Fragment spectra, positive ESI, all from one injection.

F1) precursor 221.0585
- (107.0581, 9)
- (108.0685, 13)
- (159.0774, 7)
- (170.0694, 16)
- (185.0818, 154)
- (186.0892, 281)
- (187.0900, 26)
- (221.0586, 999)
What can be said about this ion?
Peaks explained: 185.0818 C10H9N4+, 170.0694 C10H8N3+. Ion C10H10ClN4+, likely [M+H]+ of C10H9ClN4; structure open. (p = 0.98). Eluted at 78 s.
Structure candidates for C10H9ClN4 [M+H]+, most likely first: 4-N-(6-chloropyridazin-3-yl)benzene-1,4-diamine, Nc1ccc(Nc2ccc(Cl)nn2)cc1: 0.29 | 4-N-(5-chloropyrimidin-2-yl)benzene-1,4-diamine, Nc1ccc(Nc2ncc(Cl)cn2)cc1: 0.04 | Nc1ccc(Nc2nccc(Cl)n2)cc1 (in silico): 0.03 | something else: 0.64

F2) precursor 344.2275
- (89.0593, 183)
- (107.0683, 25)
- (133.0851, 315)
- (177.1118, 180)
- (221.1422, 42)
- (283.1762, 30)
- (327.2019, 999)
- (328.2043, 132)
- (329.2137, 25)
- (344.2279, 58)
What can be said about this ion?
Fragments: 327.2019 C14H31O8+, 133.0851 C6H13O3+, 89.0593 C4H9O2+. [M+NH4]+ of C14H30O8: heptaethylene glycol, OCCOCCOCCOCCOCCOCCOCCO. Class: Organooxygen compounds. (p = 0.97). Eluted at 100 s.
Structure candidates for C14H30O8 [M+NH4]+, most likely first: heptaethylene glycol, OCCOCCOCCOCCOCCOCCOCCO: 0.97 | something else: 0.03

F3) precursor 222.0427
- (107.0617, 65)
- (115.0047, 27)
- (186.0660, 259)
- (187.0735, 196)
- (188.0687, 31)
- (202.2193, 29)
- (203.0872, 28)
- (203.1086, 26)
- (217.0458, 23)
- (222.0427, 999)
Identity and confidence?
Fragment formulas: 186.0660 C10H8N3O+, 115.0047 C4H4ClN2+. Ion C10H9ClN3O+, likely [M+H]+ of C10H8ClN3O; structure open. (p = 0.94). Eluted at 107 s.

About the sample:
Mass spectrometer: maXis 4G
Run details: run type: blank
Title: UCR citrus Valencia Citron 2D leaf mapping full sample set
